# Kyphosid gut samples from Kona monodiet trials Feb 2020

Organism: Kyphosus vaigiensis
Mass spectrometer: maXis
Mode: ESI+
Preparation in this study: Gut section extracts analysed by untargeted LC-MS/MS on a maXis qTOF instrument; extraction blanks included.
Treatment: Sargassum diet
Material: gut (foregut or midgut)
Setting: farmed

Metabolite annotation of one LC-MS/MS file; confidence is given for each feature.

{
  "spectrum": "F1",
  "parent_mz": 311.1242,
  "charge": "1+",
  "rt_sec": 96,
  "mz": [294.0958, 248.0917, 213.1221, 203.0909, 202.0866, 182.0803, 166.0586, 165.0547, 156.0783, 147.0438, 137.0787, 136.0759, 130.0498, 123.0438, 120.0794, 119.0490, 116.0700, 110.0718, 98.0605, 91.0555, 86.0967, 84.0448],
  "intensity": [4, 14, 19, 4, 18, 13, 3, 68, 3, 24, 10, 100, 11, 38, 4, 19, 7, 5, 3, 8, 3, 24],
  "ann": ["", "C13H14NO4+ (loss of CH5NO2)", "", "", "C12H12NO2+", "", "", "C9H9O3+ from *C(Cc1ccc(O)cc1)C(=O)O", "", "C9H7O2+", "", "C8H10NO+ tyrosine immonium", "C5H8NO3+ from *C(=O)CCC(N)C(=O)O", "C7H7O2+", "", "C8H7O+", "", "", "", "", "", "C4H6NO+"]
}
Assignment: C14H18N2O6, seen as [M+H]+. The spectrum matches Glutamyltyrosine, NC(CCC(=O)NC(Cc1ccc(O)cc1)C(=O)O)C(=O)O (MSI level 2). Class: Organic acids and derivatives > Carboxylic acids and derivatives.

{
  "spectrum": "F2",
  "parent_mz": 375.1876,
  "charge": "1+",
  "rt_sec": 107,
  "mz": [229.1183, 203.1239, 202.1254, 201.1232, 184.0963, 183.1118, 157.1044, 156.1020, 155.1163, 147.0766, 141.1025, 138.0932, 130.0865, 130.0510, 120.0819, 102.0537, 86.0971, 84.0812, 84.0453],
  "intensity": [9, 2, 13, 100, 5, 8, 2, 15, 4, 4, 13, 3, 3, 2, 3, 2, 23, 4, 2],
  "ann": ["C10H17N2O4+", "", "", "C9H17N2O3+", "C9H14NO3+", "", "", "C8H14NO2+", "", "C5H11N2O3+", "C7H13N2O+", "", "", "", "", "", "C5H12N+", "", ""]
}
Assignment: Ion C15H27N4O7+, likely [M+H]+ of C15H26N4O7; structure open. Likely class: Polypeptides.
Candidates for C15H26N4O7 [M+H]+, with the chance of each: Asp-Ile-Gln, CCC(C)C(NC(=O)C(N)CC(=O)O)C(=O)NC(CCC(N)=O)C(=O)O (0.07); Asp-Leu-Gln, CC(C)CC(NC(=O)C(N)CC(=O)O)C(=O)NC(CCC(N)=O)C(=O)O (0.03); something else (0.90)

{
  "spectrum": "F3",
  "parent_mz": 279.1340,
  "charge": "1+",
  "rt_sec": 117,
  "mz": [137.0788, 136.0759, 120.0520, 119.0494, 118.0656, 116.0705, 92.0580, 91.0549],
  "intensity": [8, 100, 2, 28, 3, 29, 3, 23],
  "ann": ["", "C8H10NO+", "", "C8H7O+", "C8H8N+", "C5H10NO2+", "", "C7H7+"]
}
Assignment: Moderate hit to tyrosyl-proline, NC(Cc1ccc(O)cc1)C(=O)N1CCCC1C(=O)O; C14H18N2O4 as [M+H]+. The formula is firmer than the structure. Class: Carboxylic acids and derivatives.

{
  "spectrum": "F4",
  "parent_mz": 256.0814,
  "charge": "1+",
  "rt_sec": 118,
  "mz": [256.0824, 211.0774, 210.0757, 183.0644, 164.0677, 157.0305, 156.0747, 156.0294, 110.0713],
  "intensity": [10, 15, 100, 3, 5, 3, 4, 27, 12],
  "ann": ["C11H14NO6+ precursor", "", "C10H12NO4+ (loss of CH2O2)", "", "", "", "", "C6H6NO4+", ""]
}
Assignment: Ion formula C11H14NO6+; adduct and structure open.

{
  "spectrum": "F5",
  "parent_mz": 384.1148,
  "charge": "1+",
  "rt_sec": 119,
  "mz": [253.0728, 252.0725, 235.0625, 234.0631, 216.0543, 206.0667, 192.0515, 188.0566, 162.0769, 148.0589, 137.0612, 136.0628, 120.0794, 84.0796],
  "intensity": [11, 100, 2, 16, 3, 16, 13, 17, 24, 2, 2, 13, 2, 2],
  "ann": ["C13H9N4O2+", "C9H10N5O4+ from *n1cnc2c(NC(CC(=O)O)C(=O)O)ncnc21", "", "C9H8N5O3+", "", "", "C7H6N5O2+", "C8H6N5O+", "", "", "", "C5H6N5+ protonated adenine", "", ""]
}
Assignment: [M+H]+, C14H17N5O8, O=C(O)CC(Nc1ncnc2c1ncn2C1OC(CO)C(O)C1O)C(=O)O, S-N6-succinyladenosine [level 2]. (Purine nucleosides)

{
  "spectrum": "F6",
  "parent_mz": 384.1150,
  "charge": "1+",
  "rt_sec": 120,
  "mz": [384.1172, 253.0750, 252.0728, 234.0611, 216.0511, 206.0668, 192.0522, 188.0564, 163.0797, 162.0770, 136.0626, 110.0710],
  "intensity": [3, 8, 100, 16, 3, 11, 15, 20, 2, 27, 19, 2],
  "ann": ["C14H18N5O8+ precursor", "", "C9H10N5O4+ from *n1cnc2c(NC(CC(=O)O)C(=O)O)ncnc21", "C8H12NO7+", "", "", "C7H6N5O2+", "", "", "", "C5H6N5+ protonated adenine", ""]
}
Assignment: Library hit: S-N6-succinyladenosine; C14H17N5O8; [M+H]+; O=C(O)CC(Nc1ncnc2c1ncn2C1OC(CO)C(O)C1O)C(=O)O. Compound class: Nucleosides, nucleotides, and analogues > Purine nucleosides.

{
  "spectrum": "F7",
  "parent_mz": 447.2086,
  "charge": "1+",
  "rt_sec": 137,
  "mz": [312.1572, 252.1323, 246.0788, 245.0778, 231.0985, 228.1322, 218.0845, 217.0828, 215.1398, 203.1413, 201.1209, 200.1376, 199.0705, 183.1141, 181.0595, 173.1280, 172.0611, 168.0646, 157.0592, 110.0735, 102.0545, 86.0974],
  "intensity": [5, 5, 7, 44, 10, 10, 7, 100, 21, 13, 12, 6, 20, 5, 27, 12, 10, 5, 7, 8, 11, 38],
  "ann": ["", "", "", "C9H13N2O6+", "C9H15N2O5+", "", "", "C8H13N2O5+", "C10H19N2O3+", "C12H17N3+•", "", "", "C8H11N2O4+", "", "", "C8H17N2O2+", "C7H10NO4+", "", "", "", "C4H8NO2+", "C5H12N+"]
}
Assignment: Ion C18H31N4O9+, likely [M+H]+ of C18H30N4O9; structure open. Likely class: Polypeptides.
Candidates for C18H30N4O9 [M+H]+, with the chance of each: CC(C)CC(NC(=O)C(CCC(=O)O)NC(=O)C(N)CC(=O)O)C(=O)NC(C)C(=O)O (in silico) (0.07); CCC(C)C(NC(=O)C(CCC(=O)O)NC(=O)C(N)CC(=O)O)C(=O)NC(C)C(=O)O (in silico) (0.04); something else (0.89)

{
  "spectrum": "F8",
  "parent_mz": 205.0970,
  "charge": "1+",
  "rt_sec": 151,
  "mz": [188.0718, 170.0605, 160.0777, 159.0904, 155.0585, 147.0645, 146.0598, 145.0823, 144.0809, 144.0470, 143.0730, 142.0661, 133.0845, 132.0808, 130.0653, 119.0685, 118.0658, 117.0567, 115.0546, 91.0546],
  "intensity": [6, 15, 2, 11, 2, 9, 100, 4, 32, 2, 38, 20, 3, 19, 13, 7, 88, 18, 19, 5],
  "ann": ["", "C11H8NO+ (loss of H2O + NH3)", "", "", "", "", "C9H8NO+ (loss of C2H5NO)", "", "C10H10N+ (loss of CH3NO2)", "", "C10H9N+•", "C10H8N+ (loss of CH5NO2)", "", "C9H10N+ from *Cc1c[nH]c2ccccc12", "C9H8N+ indolylmethyl (quinolinium)", "", "C8H8N+ from *c1c[nH]c2ccccc12", "C8H7N+•", "C9H7+ (loss of C2H6N2O2)", "C7H7+"]
}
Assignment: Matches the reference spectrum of Tryptophan. Formula C11H12N2O2, ion [M+H]+, structure NC(Cc1c[nH]c2ccccc12)C(=O)O. Belongs to Organoheterocyclic compounds / Indoles and derivatives.

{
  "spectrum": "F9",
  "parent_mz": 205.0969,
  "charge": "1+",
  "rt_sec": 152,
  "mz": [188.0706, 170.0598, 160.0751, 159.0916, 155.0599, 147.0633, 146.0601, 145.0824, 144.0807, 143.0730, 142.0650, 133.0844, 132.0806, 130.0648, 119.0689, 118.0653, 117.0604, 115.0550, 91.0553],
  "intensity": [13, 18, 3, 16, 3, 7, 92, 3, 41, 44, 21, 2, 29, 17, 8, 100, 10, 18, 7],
  "ann": ["C11H10NO2+ (loss of NH3)", "C11H8NO+ (loss of H2O + NH3)", "", "C10H11N2+ tryptophan immonium", "", "", "C9H8NO+ (loss of C2H5NO)", "", "C10H10N+ (loss of CH3NO2)", "C10H9N+•", "C10H8N+ (loss of CH5NO2)", "", "C9H10N+ from *Cc1c[nH]c2ccccc12", "C9H8N+ indolylmethyl (quinolinium)", "", "C8H8N+ from *c1c[nH]c2ccccc12", "", "C9H7+ (loss of C2H6N2O2)", "C7H7+"]
}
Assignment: [M+H]+ of Tryptophan (C11H12N2O2); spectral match. NC(Cc1c[nH]c2ccccc12)C(=O)O. Belongs to Indoles and derivatives.

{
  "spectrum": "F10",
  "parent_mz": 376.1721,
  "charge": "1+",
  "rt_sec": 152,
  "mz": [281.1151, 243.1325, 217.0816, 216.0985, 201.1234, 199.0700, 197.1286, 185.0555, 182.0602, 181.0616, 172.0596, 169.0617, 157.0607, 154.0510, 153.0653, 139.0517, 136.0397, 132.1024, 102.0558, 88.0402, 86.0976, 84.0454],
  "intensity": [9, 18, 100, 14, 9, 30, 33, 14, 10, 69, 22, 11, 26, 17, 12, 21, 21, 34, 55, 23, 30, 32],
  "ann": ["", "", "C8H13N2O5+", "C8H14N3O4+", "C9H17N2O3+", "", "C10H17N2O2+", "C7H9N2O4+", "C12H8NO+", "C8H9N2O3+", "C7H10NO4+", "C7H9N2O3+", "C6H9N2O3+", "C7H8NO3+", "C7H9N2O2+", "", "C7H6NO2+", "C6H14NO2+", "C4H8NO2+", "C3H6NO2+", "", "C4H6NO+"]
}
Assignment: Ion C15H26N3O8+, likely [M+H]+ of C15H25N3O8; structure open. Likely class: Polypeptides.
Candidates for C15H25N3O8 [M+H]+, with the chance of each: Asp-Glu-Leu, CC(C)CC(NC(=O)C(CCC(=O)O)NC(=O)C(N)CC(=O)O)C(=O)O (0.10); Asp-Glu-Ile, CCC(C)C(NC(=O)C(CCC(=O)O)NC(=O)C(N)CC(=O)O)C(=O)O (0.07); Glu-Asp-Ile, CCC(C)C(NC(=O)C(CC(=O)O)NC(=O)C(N)CCC(=O)O)C(=O)O (0.04); something else (0.79)

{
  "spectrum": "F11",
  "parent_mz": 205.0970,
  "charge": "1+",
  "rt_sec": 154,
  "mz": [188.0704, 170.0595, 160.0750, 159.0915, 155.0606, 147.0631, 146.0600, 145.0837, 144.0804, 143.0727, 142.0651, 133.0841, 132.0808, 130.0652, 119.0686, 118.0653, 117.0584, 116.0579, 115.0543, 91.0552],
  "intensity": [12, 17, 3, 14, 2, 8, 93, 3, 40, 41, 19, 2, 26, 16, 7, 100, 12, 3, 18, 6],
  "ann": ["C11H10NO2+ (loss of NH3)", "C11H8NO+ (loss of H2O + NH3)", "", "C10H11N2+ tryptophan immonium", "", "", "C9H8NO+ (loss of C2H5NO)", "", "C10H10N+ (loss of CH3NO2)", "C10H9N+•", "C10H8N+ (loss of CH5NO2)", "", "C9H10N+ from *Cc1c[nH]c2ccccc12", "C9H8N+ indolylmethyl (quinolinium)", "", "C8H8N+ from *c1c[nH]c2ccccc12", "", "", "C9H7+ (loss of C2H6N2O2)", "C7H7+"]
}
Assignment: Tryptophan, C11H12N2O2, [M+H]+, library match (level 2). SMILES NC(Cc1c[nH]c2ccccc12)C(=O)O. (Indoles and derivatives)

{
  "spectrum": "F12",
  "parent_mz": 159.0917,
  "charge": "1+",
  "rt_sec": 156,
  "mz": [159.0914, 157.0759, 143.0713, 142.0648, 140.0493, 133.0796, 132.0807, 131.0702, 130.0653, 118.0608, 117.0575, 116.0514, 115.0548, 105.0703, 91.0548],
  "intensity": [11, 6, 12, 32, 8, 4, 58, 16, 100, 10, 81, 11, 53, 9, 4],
  "ann": ["C10H11N2+ precursor", "", "", "C10H8N+ (loss of NH3)", "", "", "C9H10N+ (loss of HCN)", "", "C9H8N+ (loss of CH3N)", "", "C8H7N+•", "", "C9H7+ (loss of CH4N2)", "C8H9+ (loss of C2H2N2)", "C7H7+ (loss of C3H4N2)"]
}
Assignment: Ion C10H11N2+, likely [M+H]+ of C10H10N2; structure open. Likely class: Indoles and derivatives.
Candidates for C10H10N2 [M+H]+, with the chance of each: 1,2,3,4-tetrahydropyrrolo[2,3-b]indole, c1ccc2c3c([nH]c2c1)NCC3 (0.39); 3-(aziridin-2-yl)-1H-indole, c1ccc2c(C3CN3)c[nH]c2c1 (0.10); 2-(1H-indol-3-yl)ethanimine, N=CCc1c[nH]c2ccccc12 (0.06); something else (0.45)

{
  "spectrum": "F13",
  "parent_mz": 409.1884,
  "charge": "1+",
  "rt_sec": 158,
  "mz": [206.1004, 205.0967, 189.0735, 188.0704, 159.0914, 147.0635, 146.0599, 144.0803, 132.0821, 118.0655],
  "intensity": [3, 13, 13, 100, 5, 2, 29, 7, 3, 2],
  "ann": ["", "C11H13N2O2+", "", "C11H10NO2+", "C10H11N2+", "", "C9H8NO+", "C10H10N+", "", ""]
}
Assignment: Ion formula C22H25N4O4+; adduct and structure open. Likely class: Indoles and derivatives.
Candidates for C11H12N2O2 [2M+H]+, with the chance of each: Tryptophan, NC(Cc1c[nH]c2ccccc12)C(=O)O (0.30); something else (0.70)

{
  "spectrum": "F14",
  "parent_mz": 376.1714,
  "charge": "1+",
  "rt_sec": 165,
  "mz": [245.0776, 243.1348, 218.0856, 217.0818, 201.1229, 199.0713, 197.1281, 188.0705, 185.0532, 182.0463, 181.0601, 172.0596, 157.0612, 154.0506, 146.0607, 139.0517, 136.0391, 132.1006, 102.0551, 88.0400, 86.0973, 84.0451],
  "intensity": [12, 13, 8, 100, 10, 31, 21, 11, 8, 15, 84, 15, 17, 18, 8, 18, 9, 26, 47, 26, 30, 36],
  "ann": ["C9H13N2O6+", "C11H19N2O4+", "", "C8H13N2O5+", "C9H17N2O3+", "C8H11N2O4+", "C10H17N2O2+", "C11H10NO2+", "", "", "C8H9N2O3+", "C7H10NO4+", "C6H9N2O3+", "C7H8NO3+", "C9H8NO+", "", "C7H6NO2+", "", "C4H8NO2+", "C3H6NO2+", "C5H12N+", "C4H6NO+"]
}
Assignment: Ion C15H26N3O8+, likely [M+H]+ of C15H25N3O8; structure open. Likely class: Polypeptides.
Candidates for C15H25N3O8 [M+H]+, with the chance of each: Asp-Glu-Leu, CC(C)CC(NC(=O)C(CCC(=O)O)NC(=O)C(N)CC(=O)O)C(=O)O (0.10); Asp-Glu-Ile, CCC(C)C(NC(=O)C(CCC(=O)O)NC(=O)C(N)CC(=O)O)C(=O)O (0.07); Glu-Asp-Ile, CCC(C)C(NC(=O)C(CC(=O)O)NC(=O)C(N)CCC(=O)O)C(=O)O (0.04); something else (0.79)

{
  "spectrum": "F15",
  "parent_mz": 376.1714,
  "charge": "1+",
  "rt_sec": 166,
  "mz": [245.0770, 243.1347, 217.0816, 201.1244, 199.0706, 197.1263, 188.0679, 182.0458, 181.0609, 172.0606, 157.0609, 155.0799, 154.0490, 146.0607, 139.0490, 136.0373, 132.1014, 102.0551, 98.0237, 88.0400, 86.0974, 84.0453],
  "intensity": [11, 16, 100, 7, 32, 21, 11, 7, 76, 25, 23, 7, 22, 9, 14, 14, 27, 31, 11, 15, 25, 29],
  "ann": ["C9H13N2O6+", "C11H19N2O4+", "C8H13N2O5+", "C9H17N2O3+", "C8H11N2O4+", "", "", "C8H8NO4+", "C8H9N2O3+", "C7H10NO4+", "C6H9N2O3+", "", "", "C9H8NO+", "", "", "C6H14NO2+", "C4H8NO2+", "C4H4NO2+", "C3H6NO2+", "C5H12N+", "C4H6NO+"]
}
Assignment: Ion C15H26N3O8+, likely [M+H]+ of C15H25N3O8; structure open. Likely class: Polypeptides.
Candidates for C15H25N3O8 [M+H]+, with the chance of each: Asp-Glu-Leu, CC(C)CC(NC(=O)C(CCC(=O)O)NC(=O)C(N)CC(=O)O)C(=O)O (0.10); Asp-Glu-Ile, CCC(C)C(NC(=O)C(CCC(=O)O)NC(=O)C(N)CC(=O)O)C(=O)O (0.07); Glu-Asp-Ile, CCC(C)C(NC(=O)C(CC(=O)O)NC(=O)C(N)CCC(=O)O)C(=O)O (0.04); something else (0.79)

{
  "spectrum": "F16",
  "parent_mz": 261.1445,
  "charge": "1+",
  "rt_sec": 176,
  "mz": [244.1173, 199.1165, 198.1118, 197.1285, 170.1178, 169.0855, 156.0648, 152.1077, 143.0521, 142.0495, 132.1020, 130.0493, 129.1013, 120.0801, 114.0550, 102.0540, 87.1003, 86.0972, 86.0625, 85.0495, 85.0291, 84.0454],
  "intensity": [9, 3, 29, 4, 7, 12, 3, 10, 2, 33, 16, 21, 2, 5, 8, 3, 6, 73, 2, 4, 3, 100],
  "ann": ["C11H18NO5+ (loss of NH3)", "", "C10H16NO3+ (loss of CH5NO2)", "C10H17N2O2+ (loss of CH2O2 + H2O)", "C9H16NO2+ (loss of C2H5NO3)", "C9H13O3+ (loss of C2H8N2O2)", "", "C9H14NO+", "", "C6H8NO3+", "C6H14NO2+", "C5H8NO3+", "", "C8H10N+", "C5H8NO2+", "", "", "C5H12N+", "", "", "", "C4H6NO+"]
}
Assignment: [M+H]+ of C11H20N2O5: gamma-Glutamylleucine, CC(C)CC(NC(=O)CCC(N)C(=O)O)C(=O)O, or an isomer much like it. Likely class: Carboxylic acids and derivatives.
Candidates for C11H20N2O5 [M+H]+, with the chance of each: gamma-Glutamylleucine, CC(C)CC(NC(=O)CCC(N)C(=O)O)C(=O)O (0.48); gamma-Glu-Ile, CCC(C)C(NC(=O)CCC(N)C(=O)O)C(=O)O (0.05); CC(C)CC(NC(CCC(N)=O)C(=O)O)C(=O)O (0.04); Glu-Leu, CC(C)CC(NC(=O)C(N)CCC(=O)O)C(=O)O (0.03); something else (0.40)

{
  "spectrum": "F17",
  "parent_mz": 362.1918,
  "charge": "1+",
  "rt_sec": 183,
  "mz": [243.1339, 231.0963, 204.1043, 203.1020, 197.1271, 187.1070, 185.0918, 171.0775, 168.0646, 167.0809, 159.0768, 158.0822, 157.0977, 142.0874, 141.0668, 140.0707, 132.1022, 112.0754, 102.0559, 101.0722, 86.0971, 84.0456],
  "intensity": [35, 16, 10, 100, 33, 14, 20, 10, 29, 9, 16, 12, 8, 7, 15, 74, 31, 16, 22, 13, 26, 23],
  "ann": ["C11H19N2O4+", "", "", "C8H15N2O4+", "", "C8H15N2O3+", "C8H13N2O3+", "C7H11N2O3+", "", "C8H11N2O2+", "C6H11N2O3+", "C7H12NO3+", "C7H13N2O2+", "", "C6H9N2O2+", "C7H10NO2+", "C6H14NO2+", "C6H10NO+", "C4H8NO2+", "", "C5H12N+", ""]
}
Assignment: Ion C15H28N3O7+, likely [M+H]+ of C15H27N3O7; structure open.
Candidates for C15H27N3O7 [M+H]+, with the chance of each: Thr-Glu-Leu, CC(C)CC(NC(=O)C(CCC(=O)O)NC(=O)C(N)C(C)O)C(=O)O (0.16); Thr-Glu-Ile, CCC(C)C(NC(=O)C(CCC(=O)O)NC(=O)C(N)C(C)O)C(=O)O (0.14); something else (0.70)

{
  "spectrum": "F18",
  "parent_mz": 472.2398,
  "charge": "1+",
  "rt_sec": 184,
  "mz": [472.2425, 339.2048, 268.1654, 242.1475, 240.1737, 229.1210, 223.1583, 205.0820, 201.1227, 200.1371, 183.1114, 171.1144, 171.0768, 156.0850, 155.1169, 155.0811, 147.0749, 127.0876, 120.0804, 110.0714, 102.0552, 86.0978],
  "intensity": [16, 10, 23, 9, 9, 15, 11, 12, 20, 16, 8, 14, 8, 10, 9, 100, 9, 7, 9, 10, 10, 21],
  "ann": ["C20H34N5O8+ precursor", "", "C13H22N3O3+", "", "", "C13H15N3O+•", "", "C7H13N2O5+", "C9H17N2O3+", "", "", "", "C7H11N2O3+", "", "", "C7H11N2O2+", "", "C6H11N2O+", "C8H10N+", "C5H8N3+", "C4H8NO2+", ""]
}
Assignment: Ion C20H34N5O8+, likely [M+H]+ of C20H33N5O8; structure open. Likely class: Polypeptides.

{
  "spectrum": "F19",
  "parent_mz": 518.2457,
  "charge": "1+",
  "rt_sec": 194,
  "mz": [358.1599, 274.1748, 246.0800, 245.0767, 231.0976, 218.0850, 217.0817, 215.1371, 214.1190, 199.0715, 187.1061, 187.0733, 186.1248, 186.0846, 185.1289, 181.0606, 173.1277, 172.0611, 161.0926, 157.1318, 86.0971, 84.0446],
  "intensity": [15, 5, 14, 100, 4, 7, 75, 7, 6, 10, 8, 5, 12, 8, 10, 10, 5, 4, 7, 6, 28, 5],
  "ann": ["C15H24N3O7+", "", "", "C9H13N2O6+", "C9H15N2O5+", "", "C8H13N2O5+", "", "C9H16N3O3+", "C8H11N2O4+", "", "", "", "", "C9H17N2O2+", "C8H9N2O3+", "C8H17N2O2+", "", "C6H13N2O3+", "", "C5H12N+", "C4H6NO+"]
}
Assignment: Ion C21H36N5O10+, likely [M+H]+ of C21H35N5O10; structure open.
Candidates for C21H35N5O10 [M+H]+, with the chance of each: CC(C)CC(NC(=O)C(CCC(=O)O)NC(=O)C(N)CC(=O)O)C(=O)NC(C)C(=O)NC(C)C(=O)O (in silico) (0.07); CCC(C)C(NC(=O)C(CCC(=O)O)NC(=O)C(N)CC(=O)O)C(=O)NC(C)C(=O)NC(C)C(=O)O (in silico) (0.03); something else (0.90)

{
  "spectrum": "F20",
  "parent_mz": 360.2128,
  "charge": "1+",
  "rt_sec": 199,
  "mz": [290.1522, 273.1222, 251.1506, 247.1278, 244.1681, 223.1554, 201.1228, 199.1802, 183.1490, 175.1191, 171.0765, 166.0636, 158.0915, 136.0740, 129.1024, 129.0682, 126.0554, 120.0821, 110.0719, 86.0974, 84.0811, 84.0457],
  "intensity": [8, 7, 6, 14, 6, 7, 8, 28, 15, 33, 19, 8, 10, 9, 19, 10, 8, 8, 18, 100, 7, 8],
  "ann": ["", "", "", "", "", "", "C9H17N2O3+", "C11H23N2O+", "C10H19N2O+", "", "C7H11N2O3+", "", "", "", "C6H13N2O+", "", "C6H8NO2+", "", "C5H8N3+", "C5H12N+", "C5H10N+", ""]
}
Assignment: Ion formula C16H30N3O6+; adduct and structure open. Likely class: Carboxylic acids and derivatives.
Candidates for C16H29N3O6 [M+H]+, with the chance of each: Leu-Leu-Asp, CC(C)CC(N)C(=O)NC(CC(C)C)C(=O)NC(CC(=O)O)C(=O)O (0.15); Leu-Asp-Leu, CC(C)CC(N)C(=O)NC(CC(=O)O)C(=O)NC(CC(C)C)C(=O)O (0.12); Leu-Ile-Asp, CCC(C)C(NC(=O)C(N)CC(C)C)C(=O)NC(CC(=O)O)C(=O)O (0.08); Ile-Ile-Asp, CCC(C)C(N)C(=O)NC(C(=O)NC(CC(=O)O)C(=O)O)C(C)CC (0.08); Ile-Leu-Asp, CCC(C)C(N)C(=O)NC(CC(C)C)C(=O)NC(CC(=O)O)C(=O)O (0.07); something else (0.50)

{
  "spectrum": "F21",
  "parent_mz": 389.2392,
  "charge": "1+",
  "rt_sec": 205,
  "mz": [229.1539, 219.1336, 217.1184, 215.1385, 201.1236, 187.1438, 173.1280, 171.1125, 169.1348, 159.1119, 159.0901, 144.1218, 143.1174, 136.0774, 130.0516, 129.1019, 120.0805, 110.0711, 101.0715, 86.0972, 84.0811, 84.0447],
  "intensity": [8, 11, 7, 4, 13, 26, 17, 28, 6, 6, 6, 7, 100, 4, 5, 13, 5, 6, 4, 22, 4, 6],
  "ann": ["C11H21N2O3+", "C9H19N2O4+", "C9H17N2O4+", "C10H19N2O3+", "C9H17N2O3+", "C9H19N2O2+", "C8H17N2O2+", "C8H15N2O2+", "", "C7H15N2O2+", "", "", "C7H15N2O+", "", "", "C6H13N2O+", "C8H10N+", "C5H8N3+", "C4H9N2O+", "C5H12N+", "C5H10N+", "C4H6NO+"]
}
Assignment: Ion C17H33N4O6+, likely [M+H]+ of C17H32N4O6; structure open.

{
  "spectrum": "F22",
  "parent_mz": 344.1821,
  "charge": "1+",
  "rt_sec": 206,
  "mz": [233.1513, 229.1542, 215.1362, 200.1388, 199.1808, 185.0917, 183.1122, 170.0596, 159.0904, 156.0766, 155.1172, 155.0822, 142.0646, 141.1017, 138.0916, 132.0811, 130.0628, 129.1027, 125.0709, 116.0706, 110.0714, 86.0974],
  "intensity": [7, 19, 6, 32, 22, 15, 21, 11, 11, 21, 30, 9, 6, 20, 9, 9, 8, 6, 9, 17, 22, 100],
  "ann": ["", "C11H21N2O3+", "", "C9H18N3O2+", "C11H23N2O+", "C8H13N2O3+", "C9H15N2O2+", "C11H8NO+", "", "C6H10N3O2+", "C8H15N2O+", "C7H11N2O2+", "C10H8N+", "C7H13N2O+", "C8H12NO+", "C9H10N+", "", "C6H13N2O+", "C6H9N2O+", "C5H10NO2+", "C5H8N3+", "C5H12N+"]
}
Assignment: Ion C15H26N3O6+, likely [M+H]+ of C15H25N3O6; structure open.

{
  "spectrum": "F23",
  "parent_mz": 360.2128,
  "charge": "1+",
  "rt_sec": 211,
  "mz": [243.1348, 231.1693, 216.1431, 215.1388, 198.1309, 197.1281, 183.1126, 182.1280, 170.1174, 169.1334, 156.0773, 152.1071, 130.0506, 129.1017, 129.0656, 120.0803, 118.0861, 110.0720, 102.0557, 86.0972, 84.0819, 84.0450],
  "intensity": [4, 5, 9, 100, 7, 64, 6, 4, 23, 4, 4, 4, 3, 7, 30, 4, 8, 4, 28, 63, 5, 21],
  "ann": ["C11H19N2O4+", "", "", "C10H19N2O3+", "", "C10H17N2O2+", "C9H15N2O2+", "C9H16N3O+", "C9H16NO2+", "", "", "C9H14NO+", "", "C6H13N2O+", "C5H9N2O2+", "C8H10N+", "C5H12NO2+", "", "C4H8NO2+", "C5H12N+", "", "C4H6NO+"]
}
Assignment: Ion C16H30N3O6+, likely [M+H]+ of C16H29N3O6; structure open.
Candidates for C16H29N3O6 [M+H]+, with the chance of each: Glu-Ile-Val, CCC(C)C(NC(=O)C(N)CCC(=O)O)C(=O)NC(C(=O)O)C(C)C (0.12); Glu-Leu-Val, CC(C)CC(NC(=O)C(N)CCC(=O)O)C(=O)NC(C(=O)O)C(C)C (0.08); something else (0.80)

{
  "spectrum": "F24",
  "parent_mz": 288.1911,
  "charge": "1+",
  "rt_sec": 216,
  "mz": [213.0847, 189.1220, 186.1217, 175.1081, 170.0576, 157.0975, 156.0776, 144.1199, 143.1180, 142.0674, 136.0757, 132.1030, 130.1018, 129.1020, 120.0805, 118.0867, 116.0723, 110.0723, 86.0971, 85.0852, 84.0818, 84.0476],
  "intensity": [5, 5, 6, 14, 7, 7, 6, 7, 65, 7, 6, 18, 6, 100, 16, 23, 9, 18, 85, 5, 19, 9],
  "ann": ["", "", "", "C7H15N2O3+", "", "C7H13N2O2+", "C6H10N3O2+", "", "C7H15N2O+", "", "C8H10NO+", "", "", "C6H13N2O+", "C8H10N+", "C5H12NO2+", "", "", "C5H12N+", "", "C5H10N+", ""]
}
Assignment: Ion C13H26N3O4+, likely [M+H]+ of C13H25N3O4; structure open.
Candidates for C13H25N3O4 [M+H]+, with the chance of each: Gly-Val-Leu, CC(C)CC(NC(=O)C(NC(=O)CN)C(C)C)C(=O)O (0.10); Gly-Leu-Val, CC(C)CC(NC(=O)CN)C(=O)NC(C(=O)O)C(C)C (0.08); Leu-Gly-Val, CC(C)CC(N)C(=O)NCC(=O)NC(C(=O)O)C(C)C (0.07); Gly-Ile-Val, CCC(C)C(NC(=O)CN)C(=O)NC(C(=O)O)C(C)C (0.06); Gly-Val-Ile, CCC(C)C(NC(=O)C(NC(=O)CN)C(C)C)C(=O)O (0.05); something else (0.64)

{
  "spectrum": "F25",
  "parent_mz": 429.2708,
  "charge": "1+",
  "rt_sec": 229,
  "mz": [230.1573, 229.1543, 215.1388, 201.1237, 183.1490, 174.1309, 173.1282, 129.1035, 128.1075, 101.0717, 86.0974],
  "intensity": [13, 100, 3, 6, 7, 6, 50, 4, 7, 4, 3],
  "ann": ["", "C11H21N2O3+", "", "C9H17N2O3+", "C10H19N2O+", "", "C8H17N2O2+", "", "C7H14NO+", "C4H9N2O+", ""]
}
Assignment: Ion C20H37N4O6+, likely [M+H]+ of C20H36N4O6; structure open.
Candidates for C20H36N4O6 [M+H]+, with the chance of each: CCC(C)C(NC(=O)C1CCCN1C(=O)C(NC(=O)C(N)C(C)O)C(C)C)C(=O)O (in silico) (0.07); CC(C)CC(NC(=O)C1CCCN1C(=O)C(NC(=O)C(N)C(C)O)C(C)C)C(=O)O (in silico) (0.06); something else (0.87)
